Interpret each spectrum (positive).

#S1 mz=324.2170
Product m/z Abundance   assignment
79.0545     28          C6H7+
83.0859     22          C6H11+
95.0856     36          C7H11+
107.0491    93          C7H7O+
123.0802    27          C8H11O+
128.1073    21          C7H14NO+ loss of C11H16O3
135.0802    37          C9H11O+ loss of C9H19NO3
161.0962    36          C11H13O+ loss of C7H17NO3
306.2059    60          C18H28NO3+ loss of H2O
324.2164    100         C18H30NO4+ precursor
ID: Ion formula C18H30NO4+; adduct and structure open. Eluted at 8.4 min.

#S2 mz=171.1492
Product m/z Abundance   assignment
83.0857     12          C6H11+ loss of C3H8N2O
88.9527     36
89.0710     66          C3H9N2O+ loss of C6H10
106.9632    9
111.0441    2
124.9740    6
147.9897    3
148.0185    3
171.1493    100         C9H19N2O+ precursor
ID: C9H19N2O+; most likely C9H18N2O as [M+H]+. No structure assigned. Eluted at 8.8 min.

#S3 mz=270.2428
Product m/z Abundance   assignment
81.0700     62          C6H9+ loss of C10H23NO2
83.0857     54          C6H11+ loss of C10H21NO2
95.0856     100         C7H11+ loss of C9H21NO2
97.1013     47          C7H13+ loss of C9H19NO2
109.1013    55          C8H13+ loss of C8H19NO2
121.1012    28          C9H13+ loss of C7H19NO2
123.1170    30          C9H15+ loss of C7H17NO2
135.1169    31          C10H15+ loss of C6H17NO2
235.2056    34          C16H27O+ loss of H2O + NH3
270.2433    29          C16H32NO2+ precursor
ID: Ion formula C16H32NO2+; adduct and structure open. Eluted at 9.7 min.

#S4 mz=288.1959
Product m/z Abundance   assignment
125.0962    30          C8H13O+ loss of C10H13NO
144.0809    3
146.0966    13          C10H12N+ loss of C8H14O2
162.1280    6           C11H16N+ loss of C7H10O2
164.1072    8           C10H14NO+ loss of C8H12O
172.1122    18          C12H14N+ loss of C6H12O2
200.1435    100         C14H18N+ loss of C4H8O2
218.1543    55          C14H20NO+ loss of C4H6O
232.1698    6           C15H22NO+ loss of C3H4O
288.1957    9           C18H26NO2+ precursor
ID: Ion formula C18H26NO2+; adduct and structure open. Eluted at 9.7 min.

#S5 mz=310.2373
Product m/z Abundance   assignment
81.0701     13          C6H9+
121.1012    12          C9H13+ loss of C9H19NO3
127.1117    38          C8H15O+ loss of C10H17NO2
131.0856    12          C10H11+ loss of C8H21NO3
149.0962    46          C10H13O+ loss of C8H19NO2
179.1431    26          C12H19O+ loss of C6H13NO2
247.2057    100         C17H27O+ loss of CH5NO2
275.2003    71          C18H27O2+ loss of H2O + NH3
292.2275    15          C18H30NO2+ loss of H2O
293.2107    33          C18H29O3+ loss of NH3
ID: Ion formula C18H32NO3+; adduct and structure open. Eluted at 9.8 min.

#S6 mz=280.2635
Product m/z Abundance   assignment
81.0701     96          C6H9+ loss of C12H25NO
83.0857     68          C6H11+ loss of C12H23NO
95.0856     100         C7H11+ loss of C11H23NO
97.1012     55          C7H13+ loss of C11H21NO
109.1013    71          C8H13+ loss of C10H21NO
121.1011    44          C9H13+ loss of C9H21NO
123.1169    45          C9H15+ loss of C9H19NO
245.2266    70          C18H29+ loss of H2O + NH3
263.2371    79          C18H31O+ loss of NH3
280.2626    60          C18H34NO+ precursor
ID: Ion formula C18H34NO+; adduct and structure open. Class: Fatty Acyls. Eluted at 9.9 min.

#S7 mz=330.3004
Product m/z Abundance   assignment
81.0701     29          C6H9+
83.0855     36          C6H11+
95.0856     38          C7H11+
97.1012     35          C7H13+
109.1015    28          C8H13+
245.2262    36          C18H29+ loss of CH11NO3
263.2369    42          C18H31O+ loss of CH9NO2
280.2635    77          C18H34NO+ loss of CH6O2
281.2687    30
312.2899    100         C19H38NO2+ loss of H2O
ID: Ion formula C19H40NO3+; adduct and structure open. Class: Fatty Acyls. Eluted at 10.0 min.

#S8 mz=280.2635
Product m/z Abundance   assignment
81.0700     93          C6H9+ loss of C12H25NO
83.0857     55          C6H11+ loss of C12H23NO
95.0855     100         C7H11+ loss of C11H23NO
97.1012     38          C7H13+ loss of C11H21NO
109.1012    70          C8H13+ loss of C10H21NO
123.1168    35          C9H15+ loss of C9H19NO
133.1012    35          C10H13+ loss of C8H21NO
245.2263    72          C18H29+ loss of H2O + NH3
263.2368    68          C18H31O+ loss of NH3
280.2632    45          C18H34NO+ precursor
ID: Ion formula C18H34NO+; adduct and structure open. Class: Fatty Acyls. Eluted at 10.0 min.

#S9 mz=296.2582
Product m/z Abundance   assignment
81.0701     61          C6H9+
95.0856     60          C7H11+
109.1014    53          C8H13+ loss of C10H21NO2
121.1011    29          C9H13+ loss of C9H21NO2
123.1169    33          C9H15+ loss of C9H19NO2
135.1171    30          C10H15+ loss of C8H19NO2
175.1482    29
243.2114    26          C18H27+ loss of 2 H2O + NH3
261.2215    38          C18H29O+ loss of H2O + NH3
279.2318    100         C18H31O2+ loss of NH3
ID: Ion formula C18H34NO2+; adduct and structure open. Eluted at 10.0 min.

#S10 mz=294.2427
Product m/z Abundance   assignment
81.0701     34          C6H9+
93.0699     33          C7H9+
95.0492     27          C6H7O+ loss of C12H25NO
95.0855     23          C7H11+ loss of C11H21NO2
107.0855    36          C8H11+ loss of C10H21NO2
109.1013    24          C8H13+ loss of C10H19NO2
121.1011    21          C9H13+ loss of C9H19NO2
151.1117    44          C10H15O+ loss of C8H17NO
170.1176    71          C9H16NO2+ loss of C9H16
277.2160    100         C18H29O2+ loss of NH3
ID: Ion formula C18H32NO2+; adduct and structure open. Eluted at 10.0 min.

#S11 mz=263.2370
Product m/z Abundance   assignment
81.0702     53          C6H9+ loss of C12H22O
95.0857     61          C7H11+ loss of C11H20O
107.0856    15          C8H11+ loss of C10H20O
109.1014    45          C8H13+ loss of C10H18O
121.1014    16          C9H13+ loss of C9H18O
123.1172    21          C9H15+ loss of C9H16O
133.1008    18          C10H13+ loss of C8H18O
135.1167    14          C10H15+ loss of C8H16O
245.2264    37          C18H29+ loss of H2O
263.2371    100         C18H31O+ precursor
ID: Ion formula C18H31O+; adduct and structure open. Eluted at 10.1 min.

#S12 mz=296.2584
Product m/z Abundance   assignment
81.0701     72          C6H9+
95.0857     100         C7H11+
99.0806     30          C6H11O+ loss of C12H23NO
109.1013    48          C8H13+ loss of C10H21NO2
121.1013    17          C9H13+ loss of C9H21NO2
123.1169    22          C9H15+ loss of C9H19NO2
147.1170    30          C11H15+ loss of C7H19NO2
261.2215    22          C18H29O+ loss of H2O + NH3
279.2319    100         C18H31O2+ loss of NH3
296.2596    24          C18H34NO2+ precursor
ID: Ion formula C18H34NO2+; adduct and structure open. Eluted at 10.1 min.

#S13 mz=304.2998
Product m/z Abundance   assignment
80.0497     5           C5H6N+
90.9766     1
91.0544     33          C7H7+
212.2376    19          C14H30N+ loss of C7H8
304.2997    100         C21H38N+ precursor
ID: Benzododecinium, CCCCCCCCCCCC[N+](C)(C)Cc1ccccc1 or a close isomer (C21H38N, [M]+). Class: Benzene and substituted derivatives. Eluted at 10.1 min.
Possible structures for C21H38N [M]+ (probability): Benzododecinium, CCCCCCCCCCCC[N+](C)(C)Cc1ccccc1 (0.97) | not listed (0.03)

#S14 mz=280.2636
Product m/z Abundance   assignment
81.0701     94          C6H9+ loss of C12H25NO
83.0857     53          C6H11+ loss of C12H23NO
95.0856     100         C7H11+ loss of C11H23NO
97.1013     39          C7H13+ loss of C11H21NO
109.1013    67          C8H13+ loss of C10H21NO
123.1169    36          C9H15+ loss of C9H19NO
133.1013    39          C10H13+ loss of C8H21NO
245.2265    70          C18H29+ loss of H2O + NH3
263.2371    68          C18H31O+ loss of NH3
280.2630    45          C18H34NO+ precursor
ID: Ion formula C18H34NO+; adduct and structure open. Eluted at 10.2 min.

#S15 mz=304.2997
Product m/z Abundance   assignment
80.0497     8           C5H6N+
90.9765     2
91.0544     19          C7H7+
113.0599    1
212.2377    12          C14H30N+ loss of C7H8
304.2997    100         C21H38N+ precursor
ID: Ion formula C21H38N+; adduct and structure open. Eluted at 10.2 min.

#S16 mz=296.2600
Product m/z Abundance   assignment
81.0701     66          C6H9+
83.0857     55          C6H11+
93.0699     54          C7H9+
95.0855     69          C7H11+
107.0855    58          C8H11+ loss of C10H23NO2
121.1012    100         C9H13+ loss of C9H21NO2
135.1168    78          C10H15+ loss of C8H19NO2
149.1326    39          C11H17+ loss of C7H17NO2
233.2265    95          C17H29+ loss of CH5NO2
261.2212    43          C18H29O+ loss of H2O + NH3
ID: Ion formula C18H34NO2+; adduct and structure open. Eluted at 10.3 min.

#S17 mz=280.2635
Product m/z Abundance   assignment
81.0701     80          C6H9+ loss of C12H25NO
83.0856     39          C6H11+ loss of C12H23NO
95.0856     100         C7H11+ loss of C11H23NO
97.1011     31          C7H13+ loss of C11H21NO
109.1013    59          C8H13+ loss of C10H21NO
121.1011    29          C9H13+ loss of C9H21NO
133.1014    37          C10H13+ loss of C8H21NO
245.2267    60          C18H29+ loss of H2O + NH3
263.2369    51          C18H31O+ loss of NH3
280.2636    44          C18H34NO+ precursor
ID: Ion formula C18H34NO+; adduct and structure open. Eluted at 10.4 min.

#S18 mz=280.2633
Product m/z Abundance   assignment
81.0700     93          C6H9+ loss of C12H25NO
83.0857     59          C6H11+ loss of C12H23NO
95.0856     100         C7H11+ loss of C11H23NO
97.1012     42          C7H13+ loss of C11H21NO
109.1012    63          C8H13+ loss of C10H21NO
123.1168    34          C9H15+ loss of C9H19NO
133.1012    36          C10H13+ loss of C8H21NO
245.2265    76          C18H29+ loss of H2O + NH3
263.2368    71          C18H31O+ loss of NH3
280.2633    64          C18H34NO+ precursor
ID: Ion formula C18H34NO+; adduct and structure open. Class: Fatty Acyls. Eluted at 10.4 min.

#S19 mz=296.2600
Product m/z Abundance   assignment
81.0701     71          C6H9+
93.0699     55          C7H9+
95.0856     65          C7H11+
107.0856    56          C8H11+ loss of C10H23NO2
121.1013    100         C9H13+ loss of C9H21NO2
135.1169    68          C10H15+ loss of C8H19NO2
233.2266    78          C17H29+ loss of CH5NO2
243.2109    60          C18H27+ loss of 2 H2O + NH3
261.2211    76          C18H29O+ loss of H2O + NH3
279.2318    40          C18H31O2+ loss of NH3
ID: Ion formula C18H34NO2+; adduct and structure open. Eluted at 10.5 min.

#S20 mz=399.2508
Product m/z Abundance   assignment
83.0856     21          C6H11+
98.9842     13          H4O4P+
101.0961    37          C6H13O+ from *CCOCCCC
125.0000    4           C2H6O4P+
143.0102    16          C2H8O5P+
199.0730    100         C6H16O5P+
243.1004    3           C8H20O6P+ loss of C10H20O
299.1610    34          C12H28O6P+ from *OP(=O)(OCCOCCCC)OCCOCCCC
343.1155    3
399.2499    7           C18H40O7P+ precursor
ID: [M+H]+, C18H39O7P, CCCCOCCOP(=O)(OCCOCCCC)OCCOCCCC, Tri(butoxyethyl)phosphate [level 2]. Class: Organic acids and derivatives / Organic phosphoric acids and derivatives. Eluted at 10.5 min.

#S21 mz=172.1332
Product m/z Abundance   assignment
81.0701     5           C6H9+ loss of C3H9NO2
83.0857     5           C6H11+ loss of C3H7NO2
91.0542     3
95.0856     8           C7H11+ loss of C2H7NO2
109.1012    100         C8H13+ loss of CH5NO2
111.0803    3
119.0855    8           C9H11+ loss of 2 H2O + NH3
137.0961    6           C9H13O+ loss of H2O + NH3
155.1067    13          C9H15O2+ loss of NH3
172.1337    4           C9H18NO2+ precursor
ID: C9H18NO2+; most likely C9H14O2 as [M+NH4]+. No structure assigned. Eluted at 10.5 min.

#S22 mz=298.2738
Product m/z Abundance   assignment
81.0701     74          C6H9+
83.0856     42          C6H11+
95.0856     100         C7H11+
97.1012     46          C7H13+
109.1012    70          C8H13+ loss of C10H23NO2
123.1168    37          C9H15+ loss of C9H21NO2
245.2265    64          C18H29+ loss of 2 H2O + NH3
263.2368    78          C18H31O+ loss of H2O + NH3
280.2632    44          C18H34NO+ loss of H2O
298.2770    37          C18H36NO2+ precursor
ID: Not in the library, but it fragments like FA 18:2 offset by +17.0265 = +H3N. Ion formula C18H36NO2+. Most simply ammonia added, most simply the ammonium adduct of the same compound, position undetermined. Treat the relationship as a lead only. Eluted at 10.6 min.

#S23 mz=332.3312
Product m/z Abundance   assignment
91.0543     44          C7H7+
119.0855    1
240.2686    24          C16H34N+ loss of C7H8
332.3311    100         C23H42N+ precursor
ID: Benzyl-dimethyl-tetradecylammonium, CCCCCCCCCCCCCC[N+](C)(C)Cc1ccccc1 or a close isomer (C23H42N, [M]+). Class: Benzene and substituted derivatives. Eluted at 10.6 min.
Possible structures for C23H42N [M]+ (probability): Benzyl-dimethyl-tetradecylammonium, CCCCCCCCCCCCCC[N+](C)(C)Cc1ccccc1 (0.99) | not listed (0.01)

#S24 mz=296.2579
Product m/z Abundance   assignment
81.0702     72          C6H9+
83.0856     30          C6H11+
85.1013     30          C6H13+
95.0857     100         C7H11+
109.1014    46          C8H13+ loss of C10H21NO2
121.1011    36          C9H13+ loss of C9H21NO2
155.1432    62          C10H19O+ loss of C8H15NO
261.2219    49          C18H29O+ loss of H2O + NH3
279.2319    79          C18H31O2+ loss of NH3
296.2595    27          C18H34NO2+ precursor
ID: Ion formula C18H34NO2+; adduct and structure open. Eluted at 10.7 min.

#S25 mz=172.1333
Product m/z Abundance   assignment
81.0701     5           C6H9+ loss of C3H9NO2
83.0858     6           C6H11+ loss of C3H7NO2
89.0711     5
95.0856     6           C7H11+ loss of C2H7NO2
109.1013    100         C8H13+ loss of CH5NO2
111.0807    4
119.0859    6           C9H11+ loss of 2 H2O + NH3
130.0611    5
137.0961    7           C9H13O+ loss of H2O + NH3
155.1067    13          C9H15O2+ loss of NH3
ID: Ion formula C9H18NO2+; adduct and structure open. Eluted at 10.8 min.

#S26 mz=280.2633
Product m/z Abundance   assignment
81.0700     91          C6H9+ loss of C12H25NO
83.0857     52          C6H11+ loss of C12H23NO
95.0855     100         C7H11+ loss of C11H23NO
97.1012     38          C7H13+ loss of C11H21NO
109.1012    73          C8H13+ loss of C10H21NO
123.1168    37          C9H15+ loss of C9H19NO
133.1011    41          C10H13+ loss of C8H21NO
245.2262    60          C18H29+ loss of H2O + NH3
263.2368    59          C18H31O+ loss of NH3
280.2633    40          C18H34NO+ precursor
ID: Ion formula C18H34NO+; adduct and structure open. Class: Fatty Acyls. Eluted at 10.8 min.

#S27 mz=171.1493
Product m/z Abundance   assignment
83.0857     11          C6H11+ loss of C3H8N2O
89.0710     71          C3H9N2O+ loss of C6H10
100.1120    5           C6H14N+ loss of C3H5NO
154.1227    3           C9H16NO+ loss of NH3
171.1493    100         C9H19N2O+ precursor
ID: Ion formula C9H19N2O+; adduct and structure open. Eluted at 10.8 min.

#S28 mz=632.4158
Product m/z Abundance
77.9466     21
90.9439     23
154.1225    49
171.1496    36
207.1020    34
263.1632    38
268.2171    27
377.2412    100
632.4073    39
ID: Not annotated. Eluted at 10.9 min.

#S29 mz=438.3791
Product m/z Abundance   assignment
85.1013     30          C6H13+
89.0598     100
97.1012     3
111.1168    7           C8H15+
133.0860    72
151.0966    5           C6H15O4+
177.1118    16
227.2008    38          C14H27O2+
239.1489    53          C10H23O6+ loss of C13H29N
421.3531    41          C23H49O6+ loss of NH3
ID: C23H52NO6+; most likely C23H48O6 as [M+NH4]+. No structure assigned. Eluted at 10.9 min.
Possible structures for C23H48O6 [M+NH4]+ (probability): 2-[2-[2-[2-(2-tridecoxyethoxy)ethoxy]ethoxy]ethoxy]ethanol, CCCCCCCCCCCCCOCCOCCOCCOCCOCCO (0.30) | not listed (0.70)

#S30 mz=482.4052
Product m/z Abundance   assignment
85.1013     22          C6H13+
89.0598     100
117.0907    3
133.0860    66
177.1120    18
195.1224    2
227.2008    47          C14H27O2+
271.2630    3
283.1748    31          C12H27O7+ loss of C13H29N
465.3779    18          C25H53O7+ loss of NH3
ID: C25H56NO7+; most likely C25H52O7 as [M+NH4]+. No structure assigned. Eluted at 11.0 min.
Possible structures for C25H52O7 [M+NH4]+ (probability): CCCCCCCCCCCCCOCCOCCOCCOCCOCCOCCO (0.30) | CC(C)CCCCCCCCCCOCCOCCOCCOCCOCCOCCO (0.09) | not listed (0.61)

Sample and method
Source given for the study: environmental samples
MS platform: Q Exactive
Preparation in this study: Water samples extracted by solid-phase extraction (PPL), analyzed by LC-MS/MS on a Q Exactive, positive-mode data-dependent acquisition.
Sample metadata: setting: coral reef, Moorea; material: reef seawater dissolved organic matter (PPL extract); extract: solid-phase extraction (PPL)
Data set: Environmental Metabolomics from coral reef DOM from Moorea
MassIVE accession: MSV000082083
